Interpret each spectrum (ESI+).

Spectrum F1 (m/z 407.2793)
145.1023 <0.052> C11H13+,
159.1157 <0.069>,
213.1635 <0.114> C16H21+,
243.1380 <0.212>,
307.2412 <0.221> C23H31+,
308.2455 <0.062>,
335.2358 <0.132> C24H31O+ (H8O4 lost),
353.2483 <1.000> C24H33O2+ (3 H2O lost),
354.2508 <0.230>,
371.2586 <0.473> C24H35O3+ (2 H2O lost),
372.2629 <0.081>,
389.2676 <0.510> C24H37O4+ (H2O lost),
390.2704 <0.192>,
407.2780 <0.185> precursor
C24H38O5, [M+H]+: 3-alpha-7-beta-12-keto or an isomer (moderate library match). CC(CCC(=O)O)C1CCC2C3C(O)CC4CC(O)CCC4(C)C3CC(=O)C12C Ambiguous: 7-Ketodeoxycholic acid (CC(CCC(=O)O)C1CCC2C3C(=O)CC4CC(O)CCC4(C)C3CC(O)C12C) fits too. (Lipids and lipid-like molecules > Steroids and steroid derivatives). Observed at 255 s.

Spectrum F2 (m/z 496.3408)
86.0974 <0.026> C5H12N+,
104.1072 <0.191> C5H14NO+,
105.1122 <0.014>,
124.9995 <0.044> C2H6O4P+,
166.0630 <0.006>,
184.0730 <0.557> C5H15NO4P+,
185.0753 <0.029>,
258.1093 <0.018>,
313.2719 <0.026> C19H37O3+,
478.3301 <0.042> C24H49NO6P+ (H2O lost),
479.3315 <0.017>,
496.3401 <1.000> precursor
Fragments are those of a lysophosphatidylcholine. Mass fits LPC 16:0, C24H50NO7P, as [M+H]+. Branching and the place of the chain on the backbone are not determined. Observed at 369 s.

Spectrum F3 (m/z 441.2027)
117.0354 <0.040>,
135.0403 <0.012>,
145.0289 <0.232> C9H5O2+,
146.0316 <0.013>,
149.0612 <0.045>,
177.0541 <1.000> C10H9O3+ feruloyl acylium,
178.0586 <0.100>,
179.0605 <0.015>,
248.1269 <0.027> C14H18NO3+ (*CCCCNC(=O)C=Cc1ccc(O)c(OC)c1),
265.1552 <0.508> C14H21N2O3+ (*NCCCCNC(=O)C=Cc1ccc(O)c(OC)c1),
266.1572 <0.061>,
291.1341 <0.072> C15H19N2O4+ (*C(=O)NCCCCNC(=O)C=Cc1ccc(O)c(OC)c1),
292.1403 <0.010>,
441.2028 <0.379> precursor
[M+H]+, C24H28N2O6, COc1cc(C=CC(=O)NCCCCNC(=O)C=Cc2ccc(O)c(OC)c2)ccc1O, Diferuloyl putrescine [level 2]. Class: Benzenoids > Phenols. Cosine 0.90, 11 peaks. Observed at 209 s.

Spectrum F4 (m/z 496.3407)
86.0982 <0.030>,
104.1069 <0.261> C5H14NO+,
125.0009 <0.060> C2H6O4P+,
166.0637 <0.009>,
184.0733 <0.538> C5H15NO4P+,
185.0782 <0.031>,
186.0777 <0.008>,
199.0351 <0.008>,
258.1087 <0.020>,
313.2707 <0.029>,
478.2541 <0.008>,
478.3294 <0.059> C24H49NO6P+ (H2O lost),
479.3387 <0.019>,
496.3404 <1.000> precursor
[M+H]+ of LPC 16:0, C24H50NO7P (rule-based lipid annotation). The spectrum gives chain length, not branching or attachment site. Observed at 366 s.

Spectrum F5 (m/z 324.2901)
132.9209 <0.067>,
211.1389 <0.067>,
224.8756 <0.077>,
238.9754 <0.059>,
264.2702 <1.000> C18H34N+ (C2H4O2 lost),
265.2752 <0.188>,
267.0060 <0.072>,
282.2498 <0.069>,
294.2784 <0.100> C19H36NO+ (CH2O lost),
306.2779 <0.129> C20H36NO+ (H2O lost),
308.2873 <0.075>,
310.8094 <0.064>,
315.1433 <0.075>,
324.2867 <0.126> precursor
Composition C20H38NO2+; not identified further. Estimated probability 1.00. Observed at 374 s.

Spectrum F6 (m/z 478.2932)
95.0853 <0.095> C7H11+,
155.0140 <0.121>,
306.2273 <0.077>,
306.2755 <0.112>,
332.7351 <0.081>,
337.2756 <1.000> C21H37O3+,
338.2443 <0.109> C16H37NO4P+,
338.2791 <0.365>,
339.2173 <0.119>,
400.9544 <0.081>,
417.2413 <0.084> C21H38O6P+ (C2H7NO lost),
460.2744 <0.114>,
461.2802 <0.144>,
478.2933 <0.935> precursor
Lipid: LPE 18:2 (C23H44NO7P, [M+H]+). Double-bond position and branching are not determined. Observed at 340 s.

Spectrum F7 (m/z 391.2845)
119.0865 <0.045>,
147.1182 <0.061>,
159.1160 <0.049> C12H15+,
181.0977 <0.039>,
259.1694 <0.040> C17H23O2+,
337.2526 <0.401> C24H33O+ (3 H2O lost),
338.2575 <0.041>,
355.2628 <1.000> C24H35O2+ (2 H2O lost),
356.2646 <0.259>,
357.2695 <0.050>,
373.2741 <0.637> C24H37O3+ (H2O lost),
374.2791 <0.185>,
375.2852 <0.038>,
391.2840 <0.075> precursor
Tentative: 3a,7k-chenodeoxy-cholic-acid (C24H38O4, [M+H]+), C(=O)(O)CCC(C)C1CCC2C3C(=O)CC4CC(O)CCC4(C)C3CCC12C, or a close isomer. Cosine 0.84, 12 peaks. Observed at 294 s.

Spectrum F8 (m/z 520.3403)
86.0975 <0.022> C5H12N+,
104.1082 <0.200>,
105.1130 <0.015>,
125.0002 <0.057> C2H6O4P+,
184.0734 <0.471> C5H15NO4P+,
185.0766 <0.040>,
186.0770 <0.006>,
258.1088 <0.023> C8H21NO6P+,
337.2699 <0.015>,
443.2659 <0.007>,
444.2543 <0.007>,
502.3283 <0.036> C26H49NO6P+ (H2O lost),
503.3463 <0.011>,
520.3417 <1.000> precursor
Fragments are those of a lysophosphatidylcholine. Mass fits LPC 18:2, C26H50NO7P, as [M+H]+. The chain is known only by its carbons and double bonds. Observed at 351 s.

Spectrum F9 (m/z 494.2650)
119.0480 <0.033>,
128.1066 <0.279> C7H14NO+,
147.0453 <0.334> C9H7O2+,
148.0485 <0.027>,
177.0568 <0.127> C13H7N+•,
204.1012 <0.215> C12H14NO2+,
205.1031 <0.047>,
234.1146 <0.060> C16H14N2+•,
275.1735 <0.085>,
330.2198 <0.044>,
348.2284 <0.252> C19H30N3O3+,
349.2315 <0.061>,
422.2185 <0.028>,
494.2634 <1.000> precursor
C28H36N3O5+; most likely C28H35N3O5 as [M+H]+. No structure assigned. Estimated probability 0.94. Observed at 174 s.

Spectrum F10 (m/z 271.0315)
92.0496 <0.101> C6H6N+ (*c1ccc(N)cc1),
108.0442 <0.146> C6H6NO+,
109.0479 <0.011>,
116.0279 <0.046> C3H6N3S+,
156.0112 <1.000> C6H6NO2S+ (*S(=O)(=O)c1ccc(N)cc1),
157.0142 <0.077>,
158.0064 <0.032>,
271.0314 <0.528> precursor
C9H10N4O2S2, seen as [M+H]+. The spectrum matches sulfamethizole, c1(S(=O)(=O)Nc2nnc(C)s2)ccc(N)cc1 (MSI level 2). Stereochemistry is not determined. Class: Benzene and substituted derivatives. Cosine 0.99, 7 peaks. Observed at 132 s.

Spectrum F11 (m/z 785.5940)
149.1317 <0.019>,
161.1324 <0.026>,
175.1472 <0.025>,
195.1382 <0.024>,
201.1632 <0.026>,
247.1697 <0.021>,
275.1993 <0.030>,
339.2652 <0.030>,
357.2787 <1.000> C24H37O2+,
358.2816 <0.260>,
359.2837 <0.033>,
375.2888 <0.133> C24H39O3+,
376.2909 <0.039>,
785.5961 <0.021> precursor
Composition C48H81O8+; not identified further. Class: Steroids and steroid derivatives. Estimated probability 1.00. Observed at 312 s.

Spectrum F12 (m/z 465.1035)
91.0381 <0.038>,
92.0432 <0.026>,
98.0289 <0.028>,
163.1096 <0.035>,
177.0560 <0.118>,
257.0607 <0.029>,
292.2072 <0.043>,
302.9840 <0.048>,
303.0504 <1.000> C15H11O7+,
304.0550 <0.157>,
311.0663 <0.030>,
418.0885 <0.034>,
422.8792 <0.031>,
455.1617 <0.029>
Composition C21H21O12+; not identified further. Class: Flavonoids. Estimated probability 1.00. Observed at 166 s.

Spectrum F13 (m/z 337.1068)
131.0505 <0.018>,
153.0193 <0.130> C7H5O4+,
154.0191 <0.015>,
185.0958 <0.016> C13H13O+,
253.0489 <0.037> C15H9O4+ (C5H8O lost),
255.0630 <0.027>,
279.0664 <0.019> C17H11O4+ (C3H6O lost),
280.0787 <0.015>,
295.0601 <0.072> C17H11O5+ (C3H6 lost),
303.0652 <0.016> C19H11O4+ (CH6O lost),
304.0756 <0.020>,
307.0537 <0.016>,
309.1097 <0.017>,
337.1060 <1.000> precursor
C20H17O5+; most likely C20H16O5 as [M+H]+. No structure assigned. Estimated probability 0.91. Observed at 307 s.
Ranked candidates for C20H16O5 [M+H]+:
  Isoderrone, CC1(C)C=Cc2ccc(-c3coc4cc(O)cc(O)c4c3=O)cc2O1: 0.37
  C=C(C)C=Cc1cc(-c2coc3cc(O)cc(O)c3c2=O)ccc1O: 0.07
  C=CC(=C)Cc1cc(-c2coc3cc(O)cc(O)c3c2=O)ccc1O: 0.05
  something else: 0.51

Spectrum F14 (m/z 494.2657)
119.0462 <0.029> C3H7N2O3+,
128.1078 <0.237> C7H14NO+,
147.0440 <0.277> C9H7O2+,
148.0479 <0.047>,
177.0562 <0.052>,
204.1023 <0.214> C12H14NO2+,
275.1518 <0.045> C16H21NO3+•,
275.1763 <0.115> C16H23N2O2+,
322.2065 <0.032>,
348.1934 <0.041>,
348.2290 <0.200> C19H30N3O3+,
349.2339 <0.094>,
480.1278 <0.023>,
494.2646 <1.000> precursor
C28H36N3O5+; most likely C28H35N3O5 as [M+H]+. No structure assigned. Estimated probability 0.93. Observed at 173 s.

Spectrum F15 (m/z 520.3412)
86.0824 <0.015>,
86.0991 <0.028>,
95.0861 <0.017>,
104.1072 <0.210> C5H14NO+,
107.8470 <0.015>,
124.9989 <0.062> C2H6O4P+,
184.0729 <0.705> C5H15NO4P+,
185.0834 <0.020>,
258.1053 <0.017>,
258.1260 <0.020>,
481.0101 <0.016>,
502.3228 <0.040>,
503.3312 <0.014>,
520.3418 <1.000> precursor
LPC 18:2, C26H50NO7P, [M+H]+; lysophosphatidylcholine by its class-specific fragments. Observed at 349 s.

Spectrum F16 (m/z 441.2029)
117.0352 <0.066>,
135.8970 <0.016>,
145.0272 <0.248>,
149.0600 <0.053> C9H9O2+,
177.0550 <1.000> C10H9O3+,
178.0580 <0.065>,
179.0579 <0.020>,
247.1506 <0.017>,
248.1209 <0.040>,
265.1545 <0.532> C14H21N2O3+,
266.1566 <0.171>,
291.1365 <0.090> C20H19O2+,
377.0092 <0.016>,
441.2034 <0.388> precursor
Formula C24H28N2O6, ion [M+H]+. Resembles Diferuloyl putrescine (COc1cc(C=CC(=O)NCCCCNC(=O)C=Cc2ccc(O)c(OC)c2)ccc1O) but not peak for peak; possibly an isomer. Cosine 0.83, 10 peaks. Observed at 208 s.

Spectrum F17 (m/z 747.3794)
159.1186 <0.032>,
199.1438 <0.047>,
227.1502 <0.036>,
254.1973 <0.049>,
287.2054 <0.035>,
355.2644 <1.000> C24H35O2+,
356.2656 <0.272>,
357.2740 <0.068>,
373.2751 <0.845> C24H37O3+,
374.2782 <0.266>,
375.2835 <0.038>,
391.2881 <0.219>,
409.2988 <0.034>,
586.3218 <0.041>
C36H59O16+; most likely C36H58O16 as [M+H]+. No structure assigned. Class: Steroids and steroid derivatives. Estimated probability 0.96. Observed at 232 s.
Ranked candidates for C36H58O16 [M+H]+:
  CC(CCC(=O)O)C1CCC2C3C(O)CC4CC(OC5OC(C(=O)O)C(OC6OC(CO)C(O)C(O)C6O)C(O)C5O)CCC4(C)C3CC(O)C12C (in silico): 0.09
  CC(CCC(=O)O)C1CCC2C3C(O)CC4CC(OC5OC(C(=O)O)C(O)C(OC6OC(CO)C(O)C(O)C6O)C5O)CCC4(C)C3CC(O)C12C (in silico): 0.07
  something else: 0.84

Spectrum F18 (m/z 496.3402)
125.0002 <0.028>,
184.0733 <1.000> C5H15NO4P+,
185.0812 <0.049> C9H13O4+,
186.0720 <0.020>,
244.0021 <0.023>,
252.9448 <0.020>,
254.9735 <0.023>,
313.2775 <0.029>,
377.0014 <0.026>,
439.2455 <0.024>,
443.0077 <0.028>,
448.0963 <0.025>,
478.3350 <0.036>,
496.3377 <0.272> precursor
Composition C24H51NO7P+; not identified further. Class: Glycerophospholipids. Estimated probability 1.00. Observed at 357 s.

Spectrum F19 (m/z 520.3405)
86.0975 <0.026> C5H12N+,
104.1072 <0.203> C5H14NO+,
105.1109 <0.015>,
124.9994 <0.041> C2H6O4P+,
166.0666 <0.008>,
184.0736 <0.469> C5H15NO4P+,
185.0776 <0.029>,
186.0851 <0.007>,
258.1097 <0.010>,
337.2710 <0.012>,
502.3277 <0.043> C26H49NO6P+ (H2O lost),
503.3338 <0.009>,
520.3412 <1.000> precursor
Fragments are those of a lysophosphatidylcholine. Mass fits LPC 18:2, C26H50NO7P, as [M+H]+. Observed at 352 s.

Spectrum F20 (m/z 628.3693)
199.1483 <0.138> C15H19+,
211.1391 <0.170>,
213.1653 <0.134> C16H21+,
227.1409 <0.249>,
319.2487 <0.190> C17H35O5+,
337.2539 <0.301> C24H33O+,
412.2827 <1.000> C23H40O6+•,
413.2881 <0.260>,
430.2954 <0.784> C26H40NO4+,
448.3065 <0.659> C26H42NO5+,
449.3070 <0.176>,
466.3174 <0.870> C26H44NO6+,
467.3234 <0.226>,
625.0340 <0.134>
C32H54NO11+; most likely C32H53NO11 as [M+H]+. No structure assigned. Class: Steroids and steroid derivatives. Estimated probability 0.94. Observed at 230 s.
Ranked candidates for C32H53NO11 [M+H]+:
  CC(CCC(=O)NCC(=O)O)C1CCC2C3C(O)CC4CC(OC5OC(CO)C(O)C(O)C5O)CCC4(C)C3CC(O)C12C (in silico): 0.08
  CC(CCC(=O)NCC(=O)O)C1CCC2C3C(O)CC4CC(O)CCC4(C)C3CC(OC3OC(CO)C(O)C(O)C3O)C12C (in silico): 0.05
  CC(CCC(=O)NCC(=O)O)C1CCC2C3C(OC4OC(CO)C(O)C(O)C4O)CC4CC(O)CCC4(C)C3CC(O)C12C (in silico): 0.03
  something else: 0.84

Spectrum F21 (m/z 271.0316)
92.0502 <0.119> C6H6N+ (*c1ccc(N)cc1),
95.0121 <0.010>,
108.0446 <0.216> C6H6NO+,
116.0277 <0.043> C3H6N3S+,
120.0522 <0.020>,
128.9872 <0.013>,
155.9722 <0.017>,
156.0111 <1.000> C6H6NO2S+ (*S(=O)(=O)c1ccc(N)cc1),
157.0131 <0.115>,
158.0061 <0.029>,
161.0151 <0.011>,
248.2643 <0.011>,
266.0339 <0.019>,
271.0307 <0.473> precursor
Neutral formula C9H10N4O2S2 ([M+H]+); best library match sulfamethizole, SMILES Cc1nnc(NS(=O)(=O)c2ccc(N)cc2)s1. (Benzenoids > Benzene and substituted derivatives). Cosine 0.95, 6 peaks. Observed at 131 s.

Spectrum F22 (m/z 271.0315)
92.0498 <0.147> C6H6N+ (*c1ccc(N)cc1),
108.0445 <0.160> C6H6NO+,
109.0487 <0.012>,
116.0282 <0.037> C3H6N3S+,
120.0541 <0.011>,
156.0111 <1.000> C6H6NO2S+ (*S(=O)(=O)c1ccc(N)cc1),
157.0138 <0.074>,
158.0092 <0.026> C6H8NS2+,
271.0311 <0.503> precursor
sulfamethizole, C9H10N4O2S2, [M+H]+, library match (level 2). SMILES Cc1nnc(NS(=O)(=O)c2ccc(N)cc2)s1. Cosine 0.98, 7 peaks. Observed at 133 s.

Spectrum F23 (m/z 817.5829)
199.1484 <0.024>,
213.1641 <0.038>,
245.1534 <0.037>,
337.2527 <0.047> C24H33O+,
355.2631 <1.000> C24H35O2+,
356.2659 <0.230>,
357.2696 <0.033>,
373.2736 <0.574> C24H37O3+,
374.2772 <0.162>,
375.2798 <0.019>,
391.2843 <0.049> C24H39O4+,
799.5689 <0.067> C48H79O9+ (H2O lost),
800.5778 <0.032>,
817.5831 <0.208> precursor
Composition C48H81O10+; not identified further. Class: Steroids and steroid derivatives. Estimated probability 1.00. Observed at 272 s.
Ranked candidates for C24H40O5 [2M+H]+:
  cholic acid, CC(CCC(=O)O)C1CCC2C3C(O)CC4CC(O)CCC4(C)C3CC(O)C12C: 0.30
  something else: 0.70

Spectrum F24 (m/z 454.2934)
155.0101 <0.081> C3H8O5P+,
198.0544 <0.059>,
216.0635 <0.096> C5H15NO6P+,
282.2843 <0.066>,
311.0541 <0.059>,
313.2083 <0.067>,
313.2719 <1.000> C19H37O3+,
314.2750 <0.287>,
344.0877 <0.074>,
393.2384 <0.155> C19H38O6P+ (C2H7NO lost),
433.7342 <0.067>,
436.2925 <0.142>,
437.2931 <0.234>,
454.2928 <0.744> precursor
LPE 16:0, C21H44NO7P, [M+H]+; lysophosphatidylethanolamine by its class-specific fragments. Branching and the place of the chain on the backbone are not determined. Observed at 354 s.

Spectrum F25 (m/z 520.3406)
89.0604 <0.090>,
124.9992 <0.145> C2H6O4P+,
154.9521 <0.096>,
177.0569 <0.090>,
184.0721 <1.000> C9H12O4+•,
246.8363 <0.087>,
247.9389 <0.077>,
392.1494 <0.100>,
414.1681 <0.103>,
431.3145 <0.077>,
434.0276 <0.074>,
450.5331 <0.084>,
480.2638 <0.103>,
520.3452 <0.469> precursor
Composition C26H51NO7P+; not identified further. Class: Glycerophospholipids. Estimated probability 0.99. Observed at 344 s.

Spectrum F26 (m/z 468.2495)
145.0286 <0.077> C9H5O2+,
146.0331 <0.036>,
147.0437 <0.098> C9H7O2+,
149.0576 <0.032> C7H7N3O+•,
177.0551 <0.239> C10H9O3+,
178.0588 <0.043>,
204.1004 <0.116>,
234.1091 <0.057> C8H16N3O5+,
274.1871 <0.031>,
275.1762 <0.077> C16H23N2O2+,
292.2014 <0.177> C16H26N3O2+,
322.2127 <0.126> C17H28N3O3+,
451.2167 <0.028>,
468.2500 <1.000> precursor
Composition C26H34N3O5+; not identified further. Estimated probability 1.00. Observed at 171 s.

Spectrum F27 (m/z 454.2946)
84.0874 <0.052>,
154.9281 <0.075>,
155.0072 <0.050>,
161.1347 <0.056>,
172.9420 <0.063>,
199.1041 <0.058>,
216.0598 <0.092>,
285.2537 <0.052>,
313.2728 <1.000> C19H37O3+,
314.2762 <0.136>,
425.5197 <0.056>,
436.2835 <0.138> C21H43NO6P+ (H2O lost),
452.2737 <0.079>,
454.2918 <0.445> precursor
Fragments are those of a lysophosphatidylethanolamine. Mass fits LPE 16:0, C21H44NO7P, as [M+H]+. The spectrum gives chain length, not branching or attachment site. Observed at 354 s.

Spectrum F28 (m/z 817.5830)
199.1488 <0.036>,
213.1637 <0.050> C16H21+,
245.1528 <0.043> C16H21O2+,
261.1863 <0.033>,
337.2534 <0.046> C24H33O+,
355.2629 <1.000> C24H35O2+,
356.2669 <0.280>,
357.2693 <0.038>,
373.2727 <0.689> C24H37O3+,
374.2780 <0.178>,
391.2845 <0.058> C24H39O4+,
799.5719 <0.069> C48H79O9+ (H2O lost),
800.5785 <0.053>,
817.5833 <0.254> precursor
Composition C48H81O10+; not identified further. Estimated probability 1.00. Observed at 274 s.
Ranked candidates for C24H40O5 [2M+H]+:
  cholic acid, CC(CCC(=O)O)C1CCC2C3C(O)CC4CC(O)CCC4(C)C3CC(O)C12C: 0.30
  something else: 0.70

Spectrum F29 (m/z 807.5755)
357.2794 <0.324> C24H37O2+,
358.2831 <0.060>,
359.2895 <0.038>,
413.2392 <0.071>,
415.2826 <1.000>,
416.2849 <0.188>,
417.2816 <0.038>,
433.2902 <0.261>,
434.2923 <0.101>,
449.2560 <0.116> C25H37O7+,
450.2660 <0.047>,
787.5362 <0.023>,
788.5388 <0.023>,
805.5323 <0.040>
Composition C48H80NaO8+; not identified further. Class: Steroids and steroid derivatives. Estimated probability 1.00. Observed at 313 s.

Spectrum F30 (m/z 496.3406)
86.0964 <0.018>,
104.1073 <0.227> C5H14NO+,
105.1116 <0.007>,
125.0001 <0.068> C2H6O4P+,
166.0631 <0.015>,
184.0730 <0.589> C5H15NO4P+,
185.0763 <0.035>,
258.1103 <0.018>,
313.2755 <0.036> C19H37O3+,
314.2789 <0.009>,
478.3296 <0.038> C24H49NO6P+ (H2O lost),
479.3353 <0.015>,
496.3407 <1.000> precursor
lysophosphatidylcholine; LPC 16:0; C24H50NO7P; [M+H]+. Observed at 368 s.

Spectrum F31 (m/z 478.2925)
142.0290 <0.084>,
181.9865 <0.075>,
211.0660 <0.092>,
216.0639 <0.157> C5H15NO6P+,
244.9333 <0.072>,
250.0883 <0.101>,
337.2742 <1.000> C21H37O3+,
338.2845 <0.133>,
340.2777 <0.070>,
417.2360 <0.145>,
445.0238 <0.070>,
456.0324 <0.072>,
460.2787 <0.210>,
478.2930 <0.552> precursor
LPE 18:2, C23H44NO7P, [M+H]+; lysophosphatidylethanolamine by its class-specific fragments. Observed at 339 s.

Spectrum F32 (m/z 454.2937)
140.0710 <0.083> C7H10NO2+,
199.0613 <0.096>,
216.0601 <0.105>,
282.2714 <0.077>,
313.2297 <0.079>,
313.2752 <1.000> C19H37O3+,
359.2473 <0.092>,
363.7884 <0.070>,
367.9350 <0.072>,
395.2139 <0.070>,
397.0984 <0.077>,
427.7787 <0.099>,
436.2747 <0.077>,
454.2914 <0.237> precursor
LPE 16:0, C21H44NO7P, [M+H]+; lysophosphatidylethanolamine by its class-specific fragments. Observed at 353 s.

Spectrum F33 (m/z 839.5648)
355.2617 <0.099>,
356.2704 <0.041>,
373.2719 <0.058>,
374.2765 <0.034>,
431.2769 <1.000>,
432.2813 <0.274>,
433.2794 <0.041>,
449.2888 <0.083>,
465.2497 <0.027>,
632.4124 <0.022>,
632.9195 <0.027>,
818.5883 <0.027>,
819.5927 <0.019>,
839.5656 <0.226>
Composition C48H80NaO10+; not identified further. Estimated probability 1.00. Observed at 274 s.

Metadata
Organism: Homo sapiens
Mass spectrometer: impact
Method: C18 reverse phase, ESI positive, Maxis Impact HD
Extract: ethanol-water (9:1)
Time: day 18
Material: feces
Clinical group: healthy
Data set: Malawi Legume Study
MassIVE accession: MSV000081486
